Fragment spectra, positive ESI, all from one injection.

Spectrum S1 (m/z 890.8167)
strong (>30%): 603.5507 591.5327 [C38H71O4+]
medium (5-30%): 873.7624 617.5760 [C40H75NO3+•] 605.5530 593.5361 589.5813 577.5239
weak (<5%): 592.2096
Best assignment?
Best ion formula, uncertain: C56H108NO6+. RT 1715 s.

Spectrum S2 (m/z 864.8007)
strong (>30%): 591.5354 [C38H71O4+] 577.5192 [C37H69O4+] 565.5190 [C36H69O4+]
medium (5-30%): 605.5515 [C39H73O4+] 579.5338 [C37H71O4+] 563.5043 [C36H67O4+] 265.2527 [C18H33O+] 109.1011 [C8H13+] 97.1010 [C7H13+] 95.0853 [C7H11+]
Best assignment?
Level 3: TG 51:1 | C54H102O6 | [M+NH4]+. Sum composition; the individual chains are not resolved. RT 1715 s.

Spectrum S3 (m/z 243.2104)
strong (>30%): 243.2108 [precursor]
medium (5-30%): 187.1482 [C14H19+ loss of C4H8] 161.1326 [C12H17+ loss of C6H10] 147.1170 [C11H15+ loss of C7H12] 135.1169 [C10H15+] 133.1012 [C10H13+]
weak (<5%): 149.1326 [C11H17+ loss of C7H10] 121.1012 [C9H13+] 109.1011 [C8H13+] 95.0853 [C7H11+]
Identity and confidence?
Composition C18H27+; not identified further. Confidence 1.00. RT 1718 s.

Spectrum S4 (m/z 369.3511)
strong (>30%): 369.3519 [precursor]
medium (5-30%): 259.2423 [C19H31+] 243.2109 [C18H27+] 215.1797 [C16H23+] 175.1482 [C13H19+] 161.1326 [C12H17+] 149.1326 [C11H17+] 147.1170 [C11H15+] 135.1169 [C10H15+] 109.1011 [C8H13+]
Which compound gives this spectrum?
Composition C27H45+; not identified further. Confidence 1.00. RT 1723 s.

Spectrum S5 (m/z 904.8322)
strong (>30%): 605.5507 [C39H73O4+] 603.5349 [C39H71O4+]
medium (5-30%): 631.5659 [C41H75O4+] 577.5184 [C37H69O4+] 265.2525 [C18H33O+] 135.1168 [C10H15+] 123.1167 [C9H15+] 109.1011 [C8H13+] 97.1008 [C7H13+] 95.0854 [C7H11+]
What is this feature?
[M+NH4]+ of TG 54:2, C57H106O6 (rule-based lipid annotation). Only the total of carbons and double bonds is known. RT 1726 s.

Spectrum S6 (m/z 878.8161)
strong (>30%): 605.5498 [C39H73O4+] 579.5343 [C37H71O4+] 577.5189 [C37H69O4+]
medium (5-30%): 836.8059 [C53H106NO5+ loss of C2H2O] 575.1904 551.5037 [C35H67O4+] 239.2356 109.1007 [C8H13+] 97.1003 [C7H13+] 95.0850 [C7H11+]
Annotation?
triacylglycerol; TG 52:1; C55H104O6; [M+NH4]+. Only the total of carbons and double bonds is known. RT 1727 s.

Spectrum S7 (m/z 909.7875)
strong (>30%): 909.7889 [precursor]
medium (5-30%): 628.5370 627.5328 625.5175 [C39H70NaO4+] 606.5551 605.5512 [C39H73O4+] 603.5358 [C39H71O4+]
weak (<5%): 653.5488 [C41H74NaO4+] 626.5217 599.5024
Annotation?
C57H106NaO6+; most likely C57H106O6 as [M+Na]+. No structure assigned. Likely class: Glycerolipids. Confidence 0.96. RT 1728 s.

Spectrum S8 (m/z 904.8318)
strong (>30%): 605.5510 [C39H73O4+] 603.5353 [C39H71O4+]
medium (5-30%): 631.5662 [C41H75O4+] 577.5190 [C37H69O4+] 265.2530 [C18H33O+] 135.1171 [C10H15+] 121.1013 [C9H13+] 109.1012 [C8H13+] 97.1010 [C7H13+] 95.0854 [C7H11+]
Best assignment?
Level 3: TG 54:2 | C57H106O6 | [M+NH4]+. Sum composition; the individual chains are not resolved. RT 1733 s.

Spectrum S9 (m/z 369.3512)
strong (>30%): 369.3521 [precursor]
medium (5-30%): 243.2112 [C18H27+] 215.1798 [C16H23+] 175.1484 [C13H19+] 161.1327 [C12H17+] 149.1327 [C11H17+] 147.1171 [C11H15+] 135.1170 [C10H15+] 109.1012 [C8H13+] 95.0854 [C7H11+]
Best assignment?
Composition C27H45+; not identified further. Confidence 1.00. RT 1734 s.

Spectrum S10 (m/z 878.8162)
strong (>30%): 605.5507 [C39H73O4+] 579.5345 [C37H71O4+] 577.5193 [C37H69O4+]
medium (5-30%): 267.2686 [C18H35O+] 265.2528 [C18H33O+] 239.2372 [C16H31O+] 123.1169 [C9H15+] 109.1012 [C8H13+] 97.1010 [C7H13+] 95.0853 [C7H11+]
What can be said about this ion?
triacylglycerol; TG 52:1; C55H104O6; [M+NH4]+. RT 1735 s.

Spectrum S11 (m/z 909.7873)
strong (>30%): 909.7883 [precursor]
medium (5-30%): 627.5327 625.5171 [C39H70NaO4+] 605.5510 [C39H73O4+] 603.5352
weak (<5%): 628.5370 626.5214 606.5544 604.5386 265.2528 [C18H33O+]
Best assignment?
C57H106NaO6+; most likely C57H106O6 as [M+Na]+. No structure assigned. Confidence 0.96. RT 1736 s.

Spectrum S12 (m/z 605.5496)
strong (>30%): 605.5507 [precursor] 109.1012 [C8H13+] 95.0854 [C7H11+]
medium (5-30%): 265.2529 [C18H33O+] 149.1326 [C11H17+] 135.1170 [C10H15+] 123.1169 [C9H15+] 121.1013 [C9H13+] 111.1168 [C8H15+] 97.1010 [C7H13+]
Annotation?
Composition C39H73O4+; not identified further. Confidence 0.96. RT 1738 s.

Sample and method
Acquired on: LTQ Velos ETD
Run type: pooled QC
Method: LC-MS/MS lipidomics, positive mode
Title: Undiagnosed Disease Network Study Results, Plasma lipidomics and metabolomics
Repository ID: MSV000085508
